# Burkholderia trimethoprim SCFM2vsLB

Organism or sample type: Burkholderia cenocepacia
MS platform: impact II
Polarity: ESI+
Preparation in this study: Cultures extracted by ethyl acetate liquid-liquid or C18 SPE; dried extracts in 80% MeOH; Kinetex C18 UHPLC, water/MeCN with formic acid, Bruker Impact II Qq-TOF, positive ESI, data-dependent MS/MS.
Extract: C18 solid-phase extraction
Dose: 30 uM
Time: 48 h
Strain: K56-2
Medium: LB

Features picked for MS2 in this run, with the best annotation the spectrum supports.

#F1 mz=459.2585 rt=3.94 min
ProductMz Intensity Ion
70.064 90 C4H8N+
72.080 12 C4H10N+
98.059 18 C5H8NO+
120.080 2
126.054 12 C6H8NO2+
141.138 1
167.117 3
169.133 29 C9H17N2O+
195.112 3
197.127 64 C10H17N2O2+
211.143 2
217.132 1
229.154 5 C11H21N2O3+
263.138 100 C14H19N2O3+
294.180 3
354.199 4
360.190 64 C19H26N3O4+
457.246 1
459.258 96 C24H35N4O5+ precursor
ID: Ion C24H35N4O5+, likely [M+H]+ of C24H34N4O5; structure open.
Possible structures for C24H34N4O5 [M+H]+ (probability): CC(C)C(N)C(=O)N1CCCC1C(=O)N1CCCC1C(=O)NC(Cc1ccccc1)C(=O)O (in silico), p=0.22; something else, p=0.78

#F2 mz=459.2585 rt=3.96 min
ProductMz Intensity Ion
70.065 93 C4H8N+
72.080 13 C4H10N+
98.059 20 C5H8NO+
126.054 13 C6H8NO2+
141.138 1
153.102 1
169.133 29 C9H17N2O+
197.127 66 C10H17N2O2+
213.123 1
217.133 2
229.154 5 C11H21N2O3+
263.138 100 C14H19N2O3+
294.180 3
354.199 2
360.190 64 C19H26N3O4+
457.248 2
459.258 97 C24H35N4O5+ precursor
ID: Ion C24H35N4O5+, likely [M+H]+ of C24H34N4O5; structure open. Likely class: Polypeptides.
Possible structures for C24H34N4O5 [M+H]+ (probability): CC(C)C(N)C(=O)N1CCCC1C(=O)N1CCCC1C(=O)NC(Cc1ccccc1)C(=O)O (in silico), p=0.22; something else, p=0.78

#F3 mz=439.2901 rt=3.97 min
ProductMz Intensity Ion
70.064 54 C4H8N+
86.096 15 C5H12N+
98.059 8 C5H8NO+
126.054 6 C6H8NO2+
183.148 21 C10H19N2O+
211.143 38 C11H19N2O2+
229.154 100 C11H21N2O3+
230.157 9
326.206 36
439.290 61 C22H39N4O5+ precursor
ID: Ion C22H39N4O5+, likely [M+H]+ of C22H38N4O5; structure open. Likely class: Polypeptides.
Possible structures for C22H38N4O5 [M+H]+ (probability): CC(C)CC(N)C(=O)N1CCCC1C(=O)N1CCCC1C(=O)NC(CC(C)C)C(=O)O, p=0.04; CCC(C)C(NC(=O)C1CCCN1C(=O)C1CCCN1C(=O)C(N)CC(C)C)C(=O)O (in silico), p=0.04; CCC(C)C(N)C(=O)N1CCCC1C(=O)N1CCCC1C(=O)NC(C(=O)O)C(C)CC (in silico), p=0.03; CCC(C)C(N)C(=O)N1CCCC1C(=O)N1CCCC1C(=O)NC(CC(C)C)C(=O)O (in silico), p=0.03; something else, p=0.86

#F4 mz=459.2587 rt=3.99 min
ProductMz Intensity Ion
70.064 91 C4H8N+
72.080 11 C4H10N+
98.059 18 C5H8NO+
110.070 1
126.054 13 C6H8NO2+
141.138 1
153.102 1
166.086 2
169.133 28 C9H17N2O+
197.127 63 C10H17N2O2+
213.123 1
217.133 2
229.153 5 C11H21N2O3+
245.128 1
263.138 100 C14H19N2O3+
294.180 2
360.190 62 C19H26N3O4+
457.249 1
459.259 95 C24H35N4O5+ precursor
ID: Ion C24H35N4O5+, likely [M+H]+ of C24H34N4O5; structure open. Likely class: Polypeptides.
Possible structures for C24H34N4O5 [M+H]+ (probability): CC(C)C(N)C(=O)N1CCCC1C(=O)N1CCCC1C(=O)NC(Cc1ccccc1)C(=O)O (in silico), p=0.22; something else, p=0.78

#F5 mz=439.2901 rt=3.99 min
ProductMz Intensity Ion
70.064 55 C4H8N+
86.096 15 C5H12N+
126.054 7 C6H8NO2+
155.155 1
183.148 20 C10H19N2O+
211.143 39 C11H19N2O2+
229.154 100 C11H21N2O3+
230.157 11
326.207 38
439.290 62 C22H39N4O5+ precursor
ID: Ion C22H39N4O5+, likely [M+H]+ of C22H38N4O5; structure open. Likely class: Polypeptides.
Possible structures for C22H38N4O5 [M+H]+ (probability): CC(C)CC(N)C(=O)N1CCCC1C(=O)N1CCCC1C(=O)NC(CC(C)C)C(=O)O, p=0.04; CCC(C)C(NC(=O)C1CCCN1C(=O)C1CCCN1C(=O)C(N)CC(C)C)C(=O)O (in silico), p=0.04; CCC(C)C(N)C(=O)N1CCCC1C(=O)N1CCCC1C(=O)NC(C(=O)O)C(C)CC (in silico), p=0.03; CCC(C)C(N)C(=O)N1CCCC1C(=O)N1CCCC1C(=O)NC(CC(C)C)C(=O)O (in silico), p=0.03; something else, p=0.86

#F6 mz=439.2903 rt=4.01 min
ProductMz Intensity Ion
70.064 53 C4H8N+
86.096 14 C5H12N+
110.070 1
126.054 7 C6H8NO2+
167.117 1
183.148 19 C10H19N2O+
211.143 36 C11H19N2O2+
229.154 100 C11H21N2O3+
326.207 35
439.290 60 C22H39N4O5+ precursor
ID: Ion C22H39N4O5+, likely [M+H]+ of C22H38N4O5; structure open. Likely class: Polypeptides.
Possible structures for C22H38N4O5 [M+H]+ (probability): CC(C)CC(N)C(=O)N1CCCC1C(=O)N1CCCC1C(=O)NC(CC(C)C)C(=O)O, p=0.04; CCC(C)C(NC(=O)C1CCCN1C(=O)C1CCCN1C(=O)C(N)CC(C)C)C(=O)O (in silico), p=0.04; CCC(C)C(N)C(=O)N1CCCC1C(=O)N1CCCC1C(=O)NC(C(=O)O)C(C)CC (in silico), p=0.03; CCC(C)C(N)C(=O)N1CCCC1C(=O)N1CCCC1C(=O)NC(CC(C)C)C(=O)O (in silico), p=0.03; something else, p=0.86

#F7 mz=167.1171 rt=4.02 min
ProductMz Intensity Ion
95.060 5 C5H7N2+
121.076 19 C7H9N2+
134.083 21
149.107 34 C9H13N2+
167.117 100 C9H15N2O+ precursor
ID: Ion C9H15N2O+, likely [M+H]+ of C9H14N2O; structure open.
Possible structures for C9H14N2O [M+H]+ (probability): CCCc1ncc(CO)nc1C (in silico), p=0.10; something else, p=0.90

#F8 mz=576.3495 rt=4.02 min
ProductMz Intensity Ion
70.065 20 C4H8N+
86.096 6 C5H12N+
110.071 53 C5H8N3+
116.070 16 C5H10NO2+
138.066 8 C6H8N3O+
178.133 22 C10H16N3+
183.149 55 C10H19N2O+
211.143 30 C11H19N2O2+
223.155 63
229.154 11 C11H21N2O3+
251.150 27
326.207 16
331.160 3
461.287 4
576.349 100 C28H46N7O6+ precursor
ID: Ion C28H46N7O6+, likely [M+H]+ of C28H45N7O6; structure open. Likely class: Polypeptides.
Possible structures for C28H45N7O6 [M+H]+ (probability): CC(C)CC(NC(=O)C1CCCN1C(=O)C(CC(C)C)NC(=O)C(N)Cc1cnc[nH]1)C(=O)N1CCCC1C(=O)O, p=0.30; CC(C)CC(N)C(=O)NC(Cc1cnc[nH]1)C(=O)N1CCCC1C(=O)NC(CC(C)C)C(=O)N1CCCC1C(=O)O (in silico), p=0.04; something else, p=0.66

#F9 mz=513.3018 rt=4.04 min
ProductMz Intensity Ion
70.065 19 C4H8N+
72.080 8 C4H10N+
99.055 3
141.065 7 C6H9N2O2+
158.092 26 C6H12N3O2+
159.095 2
186.087 16 C7H12N3O3+
229.154 100 C11H21N2O3+
267.110 12
285.155 29 C12H21N4O4+
513.301 3 C23H41N6O7+ precursor
ID: Ion C23H41N6O7+, likely [M+H]+ of C23H40N6O7; structure open.
Possible structures for C23H40N6O7 [M+H]+ (probability): CCC(C)C(NC(=O)C1CCCN1C(=O)C(NC(=O)C(C)NC(=O)C(N)CC(N)=O)C(C)C)C(=O)O (in silico), p=0.10; CC(C)CC(NC(=O)C1CCCN1C(=O)C(NC(=O)C(C)NC(=O)C(N)CC(N)=O)C(C)C)C(=O)O (in silico), p=0.04; something else, p=0.86

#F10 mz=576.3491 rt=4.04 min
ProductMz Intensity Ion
70.064 19 C4H8N+
86.096 7 C5H12N+
110.071 62 C5H8N3+
116.070 16 C5H10NO2+
120.080 3 C8H10N+
138.066 8 C6H8N3O+
178.133 21 C10H16N3+
183.148 58 C10H19N2O+
211.143 30 C11H19N2O2+
223.154 72
229.154 9 C11H21N2O3+
251.150 30
326.206 16
576.348 100 C28H46N7O6+ precursor
ID: Ion C28H46N7O6+, likely [M+H]+ of C28H45N7O6; structure open.
Possible structures for C28H45N7O6 [M+H]+ (probability): CC(C)CC(NC(=O)C1CCCN1C(=O)C(CC(C)C)NC(=O)C(N)Cc1cnc[nH]1)C(=O)N1CCCC1C(=O)O, p=0.30; CC(C)CC(N)C(=O)NC(Cc1cnc[nH]1)C(=O)N1CCCC1C(=O)NC(CC(C)C)C(=O)N1CCCC1C(=O)O (in silico), p=0.04; something else, p=0.66

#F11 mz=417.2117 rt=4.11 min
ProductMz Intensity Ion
70.064 37 C4H8N+
116.070 20 C5H10NO2+
120.080 26 C8H10N+
127.086 100 C6H11N2O+
128.089 6
155.081 67 C7H11N2O2+
217.133 4
230.112 2
245.128 1
263.138 14 C14H19N2O3+
274.154 12 C15H20N3O2+
302.148 81 C16H20N3O3+
399.203 1
417.212 48 C21H29N4O5+ precursor
ID: Ion C21H29N4O5+, likely [M+H]+ of C21H28N4O5; structure open. Likely class: Polypeptides.
Possible structures for C21H28N4O5 [M+H]+ (probability): NCC(=O)N1CCCC1C(=O)NC(Cc1ccccc1)C(=O)N1CCCC1C(=O)O (in silico), p=0.21; something else, p=0.79

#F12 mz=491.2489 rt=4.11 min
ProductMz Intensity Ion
70.065 46 C4H8N+
72.080 6 C4H10N+
86.096 3
102.055 4
116.070 1
120.080 29 C8H10N+
136.075 4
183.113 3
199.107 10 C9H15N2O3+
201.124 3
217.133 8 C13H17N2O+
229.118 12 C10H17N2O4+
245.127 100 C14H17N2O2+
263.138 83 C14H19N2O3+
344.181 5
374.170 2
491.248 39 C24H35N4O7+ precursor
ID: Ion C24H35N4O7+, likely [M+H]+ of C24H34N4O7; structure open.
Possible structures for C24H34N4O7 [M+H]+ (probability): CC(C)C(NC(=O)C(CCC(=O)O)NC(=O)C1CCCN1C(=O)C(N)Cc1ccccc1)C(=O)O (in silico), p=0.08; CC(C)C(N)C(=O)NC(CCC(=O)O)C(=O)N1CCCC1C(=O)NC(Cc1ccccc1)C(=O)O (in silico), p=0.05; something else, p=0.87

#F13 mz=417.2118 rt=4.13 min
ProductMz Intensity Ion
70.064 36 C4H8N+
116.070 18 C5H10NO2+
120.080 25 C8H10N+
127.086 100 C6H11N2O+
155.081 67 C7H11N2O2+
217.133 3
230.114 1
263.138 15 C14H19N2O3+
274.154 13 C15H20N3O2+
302.149 79 C16H20N3O3+
399.203 1
417.212 48 C21H29N4O5+ precursor
ID: Ion C21H29N4O5+, likely [M+H]+ of C21H28N4O5; structure open. Likely class: Polypeptides.
Possible structures for C21H28N4O5 [M+H]+ (probability): NCC(=O)N1CCCC1C(=O)NC(Cc1ccccc1)C(=O)N1CCCC1C(=O)O (in silico), p=0.21; something else, p=0.79

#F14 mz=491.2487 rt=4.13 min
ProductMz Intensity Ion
70.064 51 C4H8N+
72.080 9 C4H10N+
86.096 3
102.054 5 C4H8NO2+
120.080 27 C8H10N+
154.072 4
181.096 3
199.107 12 C9H15N2O3+
201.121 4 C9H17N2O3+
217.132 7 C13H17N2O+
229.117 12 C10H17N2O4+
245.127 92 C14H17N2O2+
263.138 100 C14H19N2O3+
344.181 7
374.170 2
491.249 42 C24H35N4O7+ precursor
ID: Ion C24H35N4O7+, likely [M+H]+ of C24H34N4O7; structure open.
Possible structures for C24H34N4O7 [M+H]+ (probability): CC(C)C(NC(=O)C(CCC(=O)O)NC(=O)C1CCCN1C(=O)C(N)Cc1ccccc1)C(=O)O (in silico), p=0.08; CC(C)C(N)C(=O)NC(CCC(=O)O)C(=O)N1CCCC1C(=O)NC(Cc1ccccc1)C(=O)O (in silico), p=0.05; something else, p=0.87

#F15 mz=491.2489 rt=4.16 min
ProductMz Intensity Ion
70.064 48 C4H8N+
72.080 8 C4H10N+
86.096 2
102.054 5 C4H8NO2+
116.070 1
120.080 22 C8H10N+
136.075 3
183.112 3
199.107 10 C9H15N2O3+
201.123 5 C9H17N2O3+
217.132 6 C13H17N2O+
229.117 12 C10H17N2O4+
245.127 63 C14H17N2O2+
263.138 100 C14H19N2O3+
279.133 2
344.181 4
369.199 2
374.170 2
491.249 37 C24H35N4O7+ precursor
ID: Ion C24H35N4O7+, likely [M+H]+ of C24H34N4O7; structure open.
Possible structures for C24H34N4O7 [M+H]+ (probability): CC(C)C(NC(=O)C(CCC(=O)O)NC(=O)C1CCCN1C(=O)C(N)Cc1ccccc1)C(=O)O (in silico), p=0.08; CC(C)C(N)C(=O)NC(CCC(=O)O)C(=O)N1CCCC1C(=O)NC(Cc1ccccc1)C(=O)O (in silico), p=0.05; something else, p=0.87

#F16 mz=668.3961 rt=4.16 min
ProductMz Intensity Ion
70.065 23 C4H8N+
86.096 15 C5H12N+
98.060 6 C5H8NO+
126.054 9 C6H8NO2+
147.076 7 C5H11N2O3+
167.118 3 C9H15N2O+
183.148 24 C10H19N2O+
195.112 7 C10H15N2O2+
211.143 25 C11H19N2O2+
212.146 3
231.097 2
248.123 21
280.201 2 C15H26N3O2+
308.196 17
312.192 7
343.198 2
365.218 2
391.232 3
409.243 6
427.254 2
440.248 4
458.259 10
537.303 1
555.312 19
668.396 100 C31H54N7O9+ precursor
ID: Ion C31H54N7O9+, likely [M+H]+ of C31H53N7O9; structure open. Likely class: Polypeptides.

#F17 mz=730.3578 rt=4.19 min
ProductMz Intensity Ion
70.064 36 C4H8N+
84.080 7 C5H10N+
101.107 3
120.080 2
129.102 13 C6H13N2O+
147.112 20 C6H15N2O2+
155.081 5 C7H11N2O2+
209.127 1
217.133 38 C13H17N2O+
226.154 14 C11H20N3O2+
244.165 100 C11H22N3O3+
245.167 13
257.094 3
284.125 3
340.132 15
391.232 4
417.212 3
439.291 2
488.284 3
730.357 100 C35H52N7O8S+ precursor
ID: Ion C35H52N7O8S+, likely [M+H]+ of C35H51N7O8S; structure open. Likely class: Carboxylic acids and derivatives.

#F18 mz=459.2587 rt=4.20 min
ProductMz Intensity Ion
70.065 79 C4H8N+
72.080 11 C4H10N+
98.059 16 C5H8NO+
110.071 1
120.080 2
126.054 12 C6H8NO2+
141.138 1
153.102 1
166.086 2
169.133 27 C9H17N2O+
195.112 3
197.127 61 C10H17N2O2+
198.130 6
217.132 1
229.154 6 C11H21N2O3+
263.138 92 C14H19N2O3+
264.142 12
294.180 3
360.190 66 C19H26N3O4+
457.246 2
459.259 100 C24H35N4O5+ precursor
ID: Ion C24H35N4O5+, likely [M+H]+ of C24H34N4O5; structure open.
Possible structures for C24H34N4O5 [M+H]+ (probability): CC(C)C(N)C(=O)N1CCCC1C(=O)N1CCCC1C(=O)NC(Cc1ccccc1)C(=O)O (in silico), p=0.22; something else, p=0.78
